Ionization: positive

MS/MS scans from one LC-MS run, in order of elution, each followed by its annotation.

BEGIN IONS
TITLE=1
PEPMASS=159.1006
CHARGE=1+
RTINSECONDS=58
83.013 3
95.084 7
97.065 45 C6H9O+ (loss of C2H6O2)
98.070 3
99.080 14 C6H11O+ (loss of C2H4O2)
106.991 2
113.090 2
123.078 11
125.009 2
127.076 3
131.976 2
134.931 3
139.048 4
141.091 100 C8H13O2+ (loss of H2O)
142.096 5
146.962 7
159.102 22 C8H15O3+ (precursor)
END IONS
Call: Ion C8H15O3+, likely [M+H]+ of C8H14O3; structure open. Estimated probability 0.98.
Ranked candidates for C8H14O3 [M+H]+: 7-keto-n-caprylic acid, CC(=O)CCCCCC(=O)O, p=0.10; something else, p=0.90

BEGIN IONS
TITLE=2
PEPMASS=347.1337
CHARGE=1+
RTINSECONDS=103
75.040 3
107.050 3
110.036 5
125.055 6
140.044 3
141.055 3
142.059 4
146.031 4
153.054 32 C8H9O3+ (loss of C7H14O6)
154.053 7
154.071 6
168.077 4
169.020 3
170.055 4
177.049 3
181.114 4
183.066 7
185.081 100 C9H13O4+ (loss of C6H10O5)
186.086 12
191.072 4
193.055 5
194.055 8
199.060 5 C9H11O5+ (loss of C6H12O4)
232.082 3
241.041 3
259.074 3
309.077 3
345.147 12
END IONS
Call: Ion C15H23O9+, likely [M+H]+ of C15H22O9; structure open. Estimated probability 0.93.

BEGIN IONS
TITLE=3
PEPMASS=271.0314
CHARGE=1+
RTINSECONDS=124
79.013 4
80.051 4
92.051 8
99.041 3
108.045 21 C6H6NO+ (loss of C3H5N3OS2)
109.047 4
114.054 3
122.060 4 C7H8NO+ (loss of C2H3N3OS2)
125.094 3
126.030 3
135.076 3
137.061 3
156.012 100 C6H6NO2S+ from *S(=O)(=O)c1ccc(N)cc1
157.010 6
180.073 3
182.033 3
187.061 4 C9H7N4O+ (loss of H4OS2)
197.034 3
207.069 3
219.023 4
219.089 4
222.087 5
237.108 3
237.130 3
241.284 4
243.072 4
261.063 5
271.032 49 C9H11N4O2S2+ (precursor)
END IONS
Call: Best structure, with high confidence: sulfamethizole, Cc1nnc(NS(=O)(=O)c2ccc(N)cc2)s1 (C9H10N4O2S2, [M+H]+). Estimated probability 1.00.
Ranked candidates for C9H10N4O2S2 [M+H]+: sulfamethizole, Cc1nnc(NS(=O)(=O)c2ccc(N)cc2)s1, p=1.00; something else, p=0.00

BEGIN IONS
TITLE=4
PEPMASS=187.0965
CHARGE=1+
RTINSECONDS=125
79.054 16 C6H7+ (loss of C3H8O4)
81.030 5
81.070 12 C6H9+ (loss of C3H6O4)
84.042 7
94.875 4
95.084 23
96.071 6
101.021 6
105.069 13 C8H9+ (loss of CH6O4)
110.066 4
123.080 98 C8H11O+ (loss of CH2O2 + H2O)
124.082 4
129.978 4
131.053 9
135.083 8
140.069 5
141.054 7 C7H9O3+ (loss of C2H6O)
141.091 43 C8H13O2+ (loss of CH2O2)
145.104 6
151.075 65 C9H11O2+ (loss of 2 H2O)
153.096 4
159.053 5
169.086 30 C9H13O3+ (loss of H2O)
171.104 8
175.027 6
187.096 100 C9H15O4+ (precursor)
END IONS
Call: Ion C9H15O4+, likely [M+H]+ of C9H14O4; structure open. Estimated probability 0.95.
Ranked candidates for C9H14O4 [M+H]+: 3-(7-oxooxepan-2-yl)propanoic acid, O=C(O)CCC1CCCCC(=O)O1, p=0.06; something else, p=0.94

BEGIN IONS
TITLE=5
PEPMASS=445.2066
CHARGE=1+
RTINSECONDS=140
111.046 2
119.086 2 C9H11+
145.100 2
147.078 2
149.095 2
159.079 3 C11H11O+
159.117 3 C12H15+
161.093 2
175.075 4 C11H11O2+
187.111 4 C13H15O+
189.094 3
193.087 8
199.113 4
217.122 2 C14H17O2+
229.122 4 C15H17O2+
247.133 19 C15H19O3+ (loss of C6H14O7)
248.137 2
265.143 100 C15H21O4+ (loss of C6H12O6)
266.146 12
END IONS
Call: [M+H]+ of C21H32O10; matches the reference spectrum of CC(C=CC1(O)C2(C)COC1(C)CC(OC1OC(CO)C(O)C(O)C1O)C2)=CC(=O)O. A positional isomer or stereoisomer could give the same spectrum.

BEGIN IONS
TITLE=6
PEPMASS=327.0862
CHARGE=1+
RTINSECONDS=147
95.045 9
107.083 5
119.045 6
123.045 11
127.075 5
135.039 6
147.043 35 C9H7O2+ (loss of C9H8O4)
159.069 7
163.039 6 C9H7O3+ (loss of C9H8O3)
175.038 100 C10H7O3+ (loss of C8H8O3)
175.091 5
176.043 10
177.055 9
183.105 5
187.039 6 C11H7O3+ (loss of C7H8O3)
189.054 20 C11H9O3+ (loss of C7H6O3)
198.082 6
205.049 12 C11H9O4+ (loss of C7H6O2)
217.055 6
228.110 6
239.109 7
240.075 5
265.150 6
284.139 6
291.070 5
309.069 10
325.162 27
327.087 99 C18H15O6+ (precursor)
END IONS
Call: Composition C18H15O6+; not identified further. Estimated probability 0.98.

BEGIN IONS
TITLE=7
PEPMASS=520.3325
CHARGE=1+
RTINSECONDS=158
89.059 34 C4H9O2+ from *CCOCCO
103.037 16
107.078 6
133.086 46 C6H13O3+ from *CCOCCOCCO
134.087 15
143.049 7 C10H7O+
177.111 23 C8H17O4+ from *CCOCCOCCOCCO
178.114 6
181.049 11 C9H9O4+
219.100 34 C13H15O3+
221.066 6 C8H13O7+
221.139 9 C10H21O5+ from *CCOCCOCCOCCOCCO
251.125 6
261.117 10
265.165 9
281.129 8
293.132 13
295.159 7
303.117 6
307.163 6
319.103 6
348.106 6
403.146 7
503.194 6
503.304 100 C22H47O12+ (loss of NH3)
504.298 8
505.316 6
520.334 84 C22H50NO12+ (precursor)
END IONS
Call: Best structure, with high confidence: undecaethylene glycol, OCCOCCOCCOCCOCCOCCOCCOCCOCCOCCOCCO (C22H46O12, [M+NH4]+). Estimated probability 0.96.
Ranked candidates for C22H46O12 [M+NH4]+: undecaethylene glycol, OCCOCCOCCOCCOCCOCCOCCOCCOCCOCCOCCO, p=0.96; something else, p=0.04

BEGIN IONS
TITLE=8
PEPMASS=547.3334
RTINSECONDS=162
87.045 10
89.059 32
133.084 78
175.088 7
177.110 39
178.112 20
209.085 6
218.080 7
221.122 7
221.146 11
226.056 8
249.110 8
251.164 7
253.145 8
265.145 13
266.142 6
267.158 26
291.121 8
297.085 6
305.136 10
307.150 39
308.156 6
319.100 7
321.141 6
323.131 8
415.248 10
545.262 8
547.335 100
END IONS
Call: No confident match or formula.
